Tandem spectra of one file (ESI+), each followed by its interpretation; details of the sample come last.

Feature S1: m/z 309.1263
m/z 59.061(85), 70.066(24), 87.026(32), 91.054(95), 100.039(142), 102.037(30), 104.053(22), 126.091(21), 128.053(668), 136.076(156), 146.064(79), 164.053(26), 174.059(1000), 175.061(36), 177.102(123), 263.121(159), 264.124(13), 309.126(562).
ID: Ion formula C15H21N2O3S+; adduct and structure open. Class: Carboxylic acids and derivatives. Confidence 1.00. tR 3.0 min.
Annotated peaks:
309.126: C15H21N2O3S+ (precursor)
263.121: C14H19N2OS+ (CH2O2 lost)
177.102: C10H13N2O+
174.059: C7H12NO2S+
146.064: C6H12NOS+
136.076: C8H10NO+
128.053: C6H10NS+
100.039: C4H6NO2+
91.054: C7H7+
59.061: C2H7N2+

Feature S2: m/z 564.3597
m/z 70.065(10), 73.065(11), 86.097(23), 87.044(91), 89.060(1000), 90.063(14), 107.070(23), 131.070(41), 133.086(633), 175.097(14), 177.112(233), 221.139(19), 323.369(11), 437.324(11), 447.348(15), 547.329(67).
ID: Putatively dodecaethylene glycol (C24H50O13, [M+NH4]+): OCCOCCOCCOCCOCCOCCOCCOCCOCCOCCOCCOCCO. Compound class: Organic oxygen compounds > Organooxygen compounds. tR 3.0 min.
Annotated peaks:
221.139: C10H21O5+
177.112: C8H17O4+
175.097: C8H15O4+
133.086: C6H13O3+
131.070: C6H11O3+
89.060: C4H9O2+
87.044: C4H7O2+
73.065: C4H9O+

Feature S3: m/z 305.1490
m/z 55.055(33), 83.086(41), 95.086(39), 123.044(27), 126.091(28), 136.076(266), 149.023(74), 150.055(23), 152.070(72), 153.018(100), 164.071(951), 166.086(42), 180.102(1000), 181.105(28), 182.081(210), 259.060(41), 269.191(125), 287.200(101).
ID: Ion formula C16H21N2O4+; adduct and structure open. Confidence 0.99. tR 3.0 min.
Annotated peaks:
182.081: C9H12NO3+
180.102: C10H14NO2+
166.086: C9H12NO2+
164.071: C9H10NO2+
153.018: C7H5O4+
152.070: C8H10NO2+
149.023: C8H5O3+
136.076: C8H10NO+
83.086: C6H11+

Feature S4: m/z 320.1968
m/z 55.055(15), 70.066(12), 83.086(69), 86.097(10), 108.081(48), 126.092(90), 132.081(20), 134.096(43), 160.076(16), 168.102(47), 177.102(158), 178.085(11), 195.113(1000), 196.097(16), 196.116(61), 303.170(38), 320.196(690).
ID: Best formula C17H25N3O3 as [M+H]+; not identified further. tR 3.0 min.
Annotated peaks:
320.196: C17H26N3O3+ (precursor)
195.113: C10H15N2O2+
177.102: C10H13N2O+
168.102: C9H14NO2+
134.096: C9H12N+
126.092: C7H12NO+
108.081: C7H10N+
83.086: C6H11+

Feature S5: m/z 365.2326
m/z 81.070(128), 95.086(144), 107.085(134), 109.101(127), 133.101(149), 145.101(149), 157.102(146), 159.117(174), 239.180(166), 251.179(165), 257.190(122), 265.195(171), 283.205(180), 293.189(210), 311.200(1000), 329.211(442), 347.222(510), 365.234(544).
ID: Level 3: related to the [M+H]+ ion of a known compound, CC(CCC(=O)O)C1CCC2C3C(=O)C(O)C4CC(O)CCC4(C)C3CCC12C, with -C3H6 (-42.0470 Da). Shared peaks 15, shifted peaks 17. Likely C21H32O5, observed as [M+H]+. Treat the relationship as a lead only. tR 3.0 min.
Annotated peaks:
365.234: C21H33O5+ (precursor)
347.222: C21H31O4+ (H2O lost)
329.211: C21H29O3+ (2 H2O lost)
311.200: C21H27O2+ (3 H2O lost)
293.189: C21H25O+ (H8O4 lost)
265.195: C20H25+
251.179: C19H23+
239.180: C18H23+
159.117: C12H15+
157.102: C12H13+
145.101: C11H13+
133.101: C10H13+
109.101: C8H13+
107.085: C8H11+
95.086: C7H11+
81.070: C6H9+

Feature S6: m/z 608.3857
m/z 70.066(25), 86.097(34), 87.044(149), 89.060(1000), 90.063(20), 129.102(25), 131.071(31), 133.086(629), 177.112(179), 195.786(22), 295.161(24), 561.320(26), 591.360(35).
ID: Formula C26H54O14, ion [M+NH4]+. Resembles HO-PEG13-OH (OCCOCCOCCOCCOCCOCCOCCOCCOCCOCCOCCOCCOCCO) but not peak for peak; possibly an isomer. tR 3.1 min.
Annotated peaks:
177.112: C8H17O4+
133.086: C6H13O3+
89.060: C4H9O2+
87.044: C4H7O2+

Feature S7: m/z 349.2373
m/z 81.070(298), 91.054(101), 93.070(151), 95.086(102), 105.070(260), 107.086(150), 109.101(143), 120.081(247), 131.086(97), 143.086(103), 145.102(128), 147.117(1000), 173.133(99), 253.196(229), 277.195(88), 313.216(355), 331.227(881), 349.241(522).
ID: Unassigned. tR 3.1 min.

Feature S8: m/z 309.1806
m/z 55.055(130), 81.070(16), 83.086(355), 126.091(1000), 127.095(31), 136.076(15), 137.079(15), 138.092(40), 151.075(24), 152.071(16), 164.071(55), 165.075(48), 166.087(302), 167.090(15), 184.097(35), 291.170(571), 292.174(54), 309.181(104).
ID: Ion formula probably C16H25N2O4+. Another ion of the same compound would help confirm this. Confidence 0.54. tR 3.1 min.
Annotated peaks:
309.181: C16H25N2O4+ (precursor)
291.170: C16H23N2O3+ (H2O lost)
166.087: C9H12NO2+
164.071: C9H10NO2+
138.092: C8H12NO+
126.091: C7H12NO+
83.086: C6H11+
55.055: C4H7+

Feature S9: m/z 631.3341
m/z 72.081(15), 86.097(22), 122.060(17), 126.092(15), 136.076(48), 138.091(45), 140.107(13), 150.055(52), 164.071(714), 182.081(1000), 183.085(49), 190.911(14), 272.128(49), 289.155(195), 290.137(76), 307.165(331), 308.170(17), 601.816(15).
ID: No confident match or formula. tR 3.1 min.

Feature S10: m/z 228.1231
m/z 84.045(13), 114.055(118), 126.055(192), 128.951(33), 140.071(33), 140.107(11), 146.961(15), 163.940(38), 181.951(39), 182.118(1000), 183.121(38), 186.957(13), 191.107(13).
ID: Likely formula C11H17NO4 ([M+H]+, ion C11H18NO4+). Class: Carboxylic acids and derivatives. Confidence 0.98. tR 3.2 min.
Candidates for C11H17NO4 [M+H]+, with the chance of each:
2-(2,6-dioxopiperidin-1-yl)-4-methylpentanoic acid, CC(C)CC(C(=O)O)N1C(=O)CCCC1=O: 0.14
2-(2,6-dioxopiperidin-1-yl)-3-methylpentanoic acid, CCC(C)C(C(=O)O)N1C(=O)CCCC1=O: 0.14
2-(2,6-dioxopiperidin-1-yl)hexanoic acid, CCCCC(C(=O)O)N1C(=O)CCCC1=O: 0.08
not listed: 0.64
Annotated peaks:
182.118: C10H16NO2+ (CH2O2 lost)
126.055: C6H8NO2+
114.055: C5H8NO2+

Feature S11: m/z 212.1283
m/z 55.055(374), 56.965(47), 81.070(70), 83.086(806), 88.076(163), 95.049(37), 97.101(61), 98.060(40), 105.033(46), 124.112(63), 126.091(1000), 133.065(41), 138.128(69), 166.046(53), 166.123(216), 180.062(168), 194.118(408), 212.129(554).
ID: Ion formula C11H18NO3+; adduct and structure open. Confidence 1.00. tR 3.2 min.
Annotated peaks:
212.129: C11H18NO3+ (precursor)
194.118: C11H16NO2+ (H2O lost)
166.123: C10H16NO+ (CH2O2 lost)
138.128: C9H16N+ (C2H2O3 lost)
133.065: C9H9O+ (C2H9NO2 lost)
126.091: C7H12NO+ (C4H6O2 lost)
124.112: C8H14N+ (C3H4O3 lost)
105.033: C7H5O+
98.060: C5H8NO+
97.101: C7H13+
88.076: C4H10NO+
83.086: C6H11+
81.070: C6H9+
55.055: C4H7+

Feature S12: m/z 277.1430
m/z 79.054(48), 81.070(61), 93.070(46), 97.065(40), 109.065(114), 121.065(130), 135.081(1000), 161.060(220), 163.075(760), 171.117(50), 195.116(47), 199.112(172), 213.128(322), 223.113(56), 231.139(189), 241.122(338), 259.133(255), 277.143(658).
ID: Ion formula C16H21O4+; adduct and structure open. Confidence 0.99. tR 3.2 min.
Annotated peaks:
277.143: C16H21O4+ (precursor)
259.133: C16H19O3+ (H2O lost)
241.122: C16H17O2+ (2 H2O lost)
231.139: C15H19O2+ (CH2O2 lost)
213.128: C15H17O+ (CH2O2 + H2O lost)
199.112: C14H15O+ (C2H6O3 lost)
195.116: C15H15+ (CH6O4 lost)
171.117: C13H15+
163.075: C10H11O2+
161.060: C10H9O2+
135.081: C9H11O+
121.065: C8H9O+
109.065: C7H9O+
93.070: C7H9+
81.070: C6H9+
79.054: C6H7+

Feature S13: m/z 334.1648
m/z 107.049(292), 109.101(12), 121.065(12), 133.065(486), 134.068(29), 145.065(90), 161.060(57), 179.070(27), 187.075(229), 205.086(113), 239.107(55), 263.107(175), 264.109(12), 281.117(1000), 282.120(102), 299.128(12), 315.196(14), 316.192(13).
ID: Likely formula C18H20O5 ([M+NH4]+, ion C18H24NO5+). Confidence 0.98. tR 3.3 min.
Annotated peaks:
281.117: C18H17O3+ (2 H2O + NH3 lost)
263.107: C18H15O2+ (H9NO3 lost)
239.107: C16H15O2+ (C2H9NO3 lost)
205.086: C12H13O3+
187.075: C12H11O2+
161.060: C10H9O2+
145.065: C10H9O+
133.065: C9H9O+
107.049: C7H7O+

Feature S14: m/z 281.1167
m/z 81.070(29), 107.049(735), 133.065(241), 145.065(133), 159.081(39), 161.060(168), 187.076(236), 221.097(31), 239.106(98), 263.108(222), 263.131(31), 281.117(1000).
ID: Ion formula C18H17O3+; adduct and structure open. Confidence 1.00. tR 3.3 min.
Annotated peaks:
281.117: C18H17O3+ (precursor)
263.108: C18H15O2+ (H2O lost)
239.106: C16H15O2+ (C2H2O lost)
221.097: C16H13O+ (C2H4O2 lost)
187.076: C12H11O2+ (C6H6O lost)
161.060: C10H9O2+
159.081: C11H11O+
145.065: C10H9O+
133.065: C9H9O+
107.049: C7H7O+

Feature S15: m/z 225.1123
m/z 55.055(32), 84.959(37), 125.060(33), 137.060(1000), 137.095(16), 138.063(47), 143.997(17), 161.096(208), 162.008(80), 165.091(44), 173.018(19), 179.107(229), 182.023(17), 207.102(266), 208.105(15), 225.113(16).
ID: Likely formula C12H16O4 ([M+H]+, ion C12H17O4+). Confidence 0.99. tR 3.3 min.
Annotated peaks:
225.113: C12H17O4+ (precursor)
207.102: C12H15O3+ (H2O lost)
179.107: C11H15O2+ (CH2O2 lost)
165.091: C10H13O2+ (C2H4O2 lost)
161.096: C11H13O+ (CH2O2 + H2O lost)
137.060: C8H9O2+ (C4H8O2 lost)

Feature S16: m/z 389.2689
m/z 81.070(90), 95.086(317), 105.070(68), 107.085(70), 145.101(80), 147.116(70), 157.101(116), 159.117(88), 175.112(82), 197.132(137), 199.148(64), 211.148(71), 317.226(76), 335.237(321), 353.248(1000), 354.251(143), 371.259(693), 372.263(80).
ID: Ion formula C24H37O4+; adduct and structure open. Class: Steroids and steroid derivatives. Confidence 1.00. tR 3.4 min.
Annotated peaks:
371.259: C24H35O3+ (H2O lost)
353.248: C24H33O2+ (2 H2O lost)
335.237: C24H31O+ (3 H2O lost)
317.226: C24H29+ (H8O4 lost)
211.148: C16H19+
199.148: C15H19+
197.132: C15H17+
175.112: C12H15O+
159.117: C12H15+
157.101: C12H13+
147.116: C11H15+
145.101: C11H13+
107.085: C8H11+
105.070: C8H9+
95.086: C7H11+
81.070: C6H9+

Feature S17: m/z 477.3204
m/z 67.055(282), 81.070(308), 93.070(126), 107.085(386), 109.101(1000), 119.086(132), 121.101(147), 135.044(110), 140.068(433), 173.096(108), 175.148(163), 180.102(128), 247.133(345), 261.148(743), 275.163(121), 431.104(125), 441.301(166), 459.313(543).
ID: Ion formula probably C28H45O6+. Confidence 0.51. tR 3.4 min.
Annotated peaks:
459.313: C28H43O5+ (H2O lost)
441.301: C28H41O4+ (2 H2O lost)
261.148: C16H21O3+
247.133: C15H19O3+
175.148: C13H19+
173.096: C12H13O+
135.044: C8H7O2+
121.101: C9H13+
119.086: C9H11+
109.101: C8H13+
107.085: C8H11+
93.070: C7H9+
81.070: C6H9+
67.055: C5H7+

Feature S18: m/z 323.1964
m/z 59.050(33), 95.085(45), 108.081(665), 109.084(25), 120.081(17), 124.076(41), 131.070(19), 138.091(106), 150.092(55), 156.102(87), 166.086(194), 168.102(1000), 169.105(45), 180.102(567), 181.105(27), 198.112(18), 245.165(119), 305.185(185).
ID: Ion formula probably C17H27N2O4+. Confidence 0.64. tR 3.4 min.
Annotated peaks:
305.185: C17H25N2O3+ (H2O lost)
245.165: C15H21N2O+ (C2H6O3 lost)
180.102: C10H14NO2+
168.102: C9H14NO2+
166.086: C9H12NO2+
156.102: C8H14NO2+
150.092: C9H12NO+
138.091: C8H12NO+
124.076: C7H10NO+
108.081: C7H10N+
95.085: C7H11+

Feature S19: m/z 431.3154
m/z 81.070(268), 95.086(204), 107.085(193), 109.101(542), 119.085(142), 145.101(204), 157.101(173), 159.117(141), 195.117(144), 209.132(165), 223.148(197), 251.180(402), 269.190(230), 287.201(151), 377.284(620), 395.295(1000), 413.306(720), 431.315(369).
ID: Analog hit: Latimerol | CC(CCCC(CO)CO)C1CCC2C3C(O)CC4CC(O)CCC4(C)C3CC(O)C12C | [M+H-H2O]+ | delta -4.0313 | -H4. 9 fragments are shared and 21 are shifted. That gives C27H43O4+. The scaffold is a hypothesis. tR 3.4 min.
Annotated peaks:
431.315: C27H43O4+ (precursor)
413.306: C27H41O3+ (H2O lost)
395.295: C27H39O2+ (2 H2O lost)
377.284: C27H37O+ (3 H2O lost)
287.201: C19H27O2+
269.190: C19H25O+
223.148: C17H19+
209.132: C16H17+
195.117: C15H15+
159.117: C12H15+
157.101: C12H13+
145.101: C11H13+
119.085: C9H11+
109.101: C8H13+
107.085: C8H11+
95.086: C7H11+

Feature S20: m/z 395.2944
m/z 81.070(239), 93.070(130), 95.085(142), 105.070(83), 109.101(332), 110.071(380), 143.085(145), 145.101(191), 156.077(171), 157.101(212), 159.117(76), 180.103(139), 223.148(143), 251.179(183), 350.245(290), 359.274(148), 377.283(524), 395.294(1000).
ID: Ion formula C27H39O2+; adduct and structure open. Class: Steroids and steroid derivatives. Confidence 0.99. tR 3.4 min.
Annotated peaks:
395.294: C27H39O2+ (precursor)
377.283: C27H37O+ (H2O lost)
359.274: C27H35+ (2 H2O lost)
251.179: C19H23+
223.148: C17H19+
159.117: C12H15+
157.101: C12H13+
145.101: C11H13+
143.085: C11H11+
109.101: C8H13+
105.070: C8H9+
95.085: C7H11+
93.070: C7H9+
81.070: C6H9+

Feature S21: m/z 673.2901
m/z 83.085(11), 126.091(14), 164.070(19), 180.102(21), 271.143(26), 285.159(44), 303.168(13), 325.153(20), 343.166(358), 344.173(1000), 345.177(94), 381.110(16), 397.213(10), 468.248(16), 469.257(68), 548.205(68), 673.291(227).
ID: Unknown. tR 3.4 min.

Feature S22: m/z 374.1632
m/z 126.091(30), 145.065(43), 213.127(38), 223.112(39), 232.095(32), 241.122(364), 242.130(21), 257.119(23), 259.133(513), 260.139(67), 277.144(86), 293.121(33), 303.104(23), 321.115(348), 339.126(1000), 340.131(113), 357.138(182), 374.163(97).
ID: Likely formula C17H24O6S ([M+NH4]+, ion C17H28NO6S+). Confidence 0.97. tR 3.5 min.
Annotated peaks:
374.163: C17H28NO6S+ (precursor)
357.138: C17H25O6S+ (NH3 lost)
339.126: C17H23O5S+ (H2O + NH3 lost)
321.115: C17H21O4S+ (2 H2O + NH3 lost)
277.144: C16H21O4+ (CH7NO2S lost)
259.133: C16H19O3+
241.122: C16H17O2+
145.065: C10H9O+

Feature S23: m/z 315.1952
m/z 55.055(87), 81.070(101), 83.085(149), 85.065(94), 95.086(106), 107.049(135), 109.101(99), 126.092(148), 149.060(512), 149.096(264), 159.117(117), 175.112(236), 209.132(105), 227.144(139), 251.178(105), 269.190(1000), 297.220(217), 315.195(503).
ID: Ion formula C20H27O3+; adduct and structure open. Confidence 0.99. tR 3.5 min.
Annotated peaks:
315.195: C20H27O3+ (precursor)
269.190: C19H25O+ (CH2O2 lost)
227.144: C16H19O+ (C4H8O2 lost)
209.132: C16H17+
175.112: C12H15O+
159.117: C12H15+
149.096: C10H13O+
149.060: C9H9O2+
109.101: C8H13+
107.049: C7H7O+
95.086: C7H11+
85.065: C5H9O+
83.085: C6H11+
81.070: C6H9+
55.055: C4H7+

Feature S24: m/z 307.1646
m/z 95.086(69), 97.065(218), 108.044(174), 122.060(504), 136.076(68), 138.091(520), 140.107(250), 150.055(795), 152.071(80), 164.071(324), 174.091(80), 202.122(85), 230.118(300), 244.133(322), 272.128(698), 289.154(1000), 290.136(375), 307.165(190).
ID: Ion formula C16H23N2O4+; adduct and structure open. Confidence 0.98. tR 3.5 min.
Annotated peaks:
307.165: C16H23N2O4+ (precursor)
289.154: C16H21N2O3+ (H2O lost)
272.128: C16H18NO3+ (H2O + NH3 lost)
244.133: C15H18NO2+ (CH5NO2 lost)
230.118: C14H16NO2+ (C2H7NO2 lost)
202.122: C13H16NO+
174.091: C11H12NO+
164.071: C9H10NO2+
152.071: C8H10NO2+
150.055: C8H8NO2+
140.107: C8H14NO+
138.091: C8H12NO+
136.076: C8H10NO+
122.060: C7H8NO+
108.044: C6H6NO+
97.065: C6H9O+
95.086: C7H11+

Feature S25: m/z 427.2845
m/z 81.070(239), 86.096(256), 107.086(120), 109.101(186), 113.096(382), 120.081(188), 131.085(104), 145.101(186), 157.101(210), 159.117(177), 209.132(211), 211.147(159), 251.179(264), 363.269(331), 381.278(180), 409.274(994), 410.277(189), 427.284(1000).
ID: Formula only (level 4): ion C27H39O4+; adduct uncertain. tR 3.5 min.
Annotated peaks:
427.284: C27H39O4+ (precursor)
409.274: C27H37O3+ (H2O lost)
381.278: C26H37O2+ (CH2O2 lost)
363.269: C26H35O+ (CH2O2 + H2O lost)
251.179: C19H23+
209.132: C16H17+
159.117: C12H15+
157.101: C12H13+
145.101: C11H13+
131.085: C10H11+
113.096: C7H13O+
109.101: C8H13+
107.086: C8H11+
81.070: C6H9+

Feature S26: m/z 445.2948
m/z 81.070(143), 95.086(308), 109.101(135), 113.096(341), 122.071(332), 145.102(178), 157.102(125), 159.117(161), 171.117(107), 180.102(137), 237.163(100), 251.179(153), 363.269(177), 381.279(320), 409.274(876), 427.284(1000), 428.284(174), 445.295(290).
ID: Ion formula C27H41O5+; adduct and structure open. Confidence 1.00. tR 3.5 min.
Annotated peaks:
445.295: C27H41O5+ (precursor)
427.284: C27H39O4+ (H2O lost)
409.274: C27H37O3+ (2 H2O lost)
381.279: C26H37O2+ (CH2O2 + H2O lost)
363.269: C26H35O+ (CH6O4 lost)
251.179: C19H23+
237.163: C18H21+
171.117: C13H15+
159.117: C12H15+
157.102: C12H13+
145.102: C11H13+
113.096: C7H13O+
109.101: C8H13+
95.086: C7H11+
81.070: C6H9+

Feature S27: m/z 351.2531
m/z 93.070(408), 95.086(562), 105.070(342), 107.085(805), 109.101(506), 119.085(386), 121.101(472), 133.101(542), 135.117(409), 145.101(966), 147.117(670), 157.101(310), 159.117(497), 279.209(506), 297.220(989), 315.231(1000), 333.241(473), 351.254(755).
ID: Likely formula C21H34O4 ([M+H]+, ion C21H35O4+). Class: Steroids and steroid derivatives. Confidence 0.94. tR 3.5 min.
Candidates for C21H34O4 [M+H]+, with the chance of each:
3alpha,20alpha,21-Trihydroxy-5beta-pregnane-11-one, CC12CC(=O)C3C(CCC4CC(O)CCC43C)C1CCC2C(O)CO: 0.30
Pregnanetriolone, CC(O)C1(O)CCC2C3CCC4CC(O)CCC4(C)C3C(=O)CC21C: 0.07
not listed: 0.63
Annotated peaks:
351.254: C21H35O4+ (precursor)
315.231: C21H31O2+ (2 H2O lost)
159.117: C12H15+
157.101: C12H13+
147.117: C11H15+
145.101: C11H13+
135.117: C10H15+
133.101: C10H13+
121.101: C9H13+
119.085: C9H11+
109.101: C8H13+
107.085: C8H11+
105.070: C8H9+
95.086: C7H11+
93.070: C7H9+

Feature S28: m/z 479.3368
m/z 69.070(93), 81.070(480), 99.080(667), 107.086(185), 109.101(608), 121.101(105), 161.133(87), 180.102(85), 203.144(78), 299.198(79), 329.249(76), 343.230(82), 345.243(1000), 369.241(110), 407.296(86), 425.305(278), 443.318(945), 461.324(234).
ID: Ion formula C28H47O6+; adduct and structure open. Class: Steroids and steroid derivatives. Confidence 0.99. tR 3.5 min.
Annotated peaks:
443.318: C28H43O4+ (2 H2O lost)
425.305: C28H41O3+ (3 H2O lost)
407.296: C28H39O2+ (H8O4 lost)
345.243: C22H33O3+
329.249: C22H33O2+
203.144: C14H19O+
161.133: C12H17+
121.101: C9H13+
109.101: C8H13+
107.086: C8H11+
99.080: C6H11O+
81.070: C6H9+
69.070: C5H9+

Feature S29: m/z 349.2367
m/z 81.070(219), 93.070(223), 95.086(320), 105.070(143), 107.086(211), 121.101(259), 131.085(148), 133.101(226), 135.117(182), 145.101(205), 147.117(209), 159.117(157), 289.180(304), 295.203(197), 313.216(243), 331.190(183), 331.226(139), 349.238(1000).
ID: Ion formula C21H33O4+; adduct and structure open. Confidence 1.00. tR 3.6 min.
Annotated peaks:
349.238: C21H33O4+ (precursor)
331.226: C21H31O3+ (H2O lost)
313.216: C21H29O2+ (2 H2O lost)
289.180: C18H25O3+ (C3H8O lost)
159.117: C12H15+
147.117: C11H15+
145.101: C11H13+
135.117: C10H15+
133.101: C10H13+
131.085: C10H11+
121.101: C9H13+
107.086: C8H11+
105.070: C8H9+
95.086: C7H11+
93.070: C7H9+
81.070: C6H9+

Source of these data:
Source: Rattus norvegicus
MS platform: maXis
Preparation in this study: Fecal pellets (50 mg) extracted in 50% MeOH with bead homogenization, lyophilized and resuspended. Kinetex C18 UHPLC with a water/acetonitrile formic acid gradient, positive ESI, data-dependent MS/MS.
Study design: Fecal metabolomics of male F344 rats fed a control diet or a prebiotic Test diet, sampled at postnatal days 70 and 91. Some rats were exposed to inescapable tail shock stress before the second sampling. The study asks whether diet and stress change the fecal metabolome.
Material: feces
Method: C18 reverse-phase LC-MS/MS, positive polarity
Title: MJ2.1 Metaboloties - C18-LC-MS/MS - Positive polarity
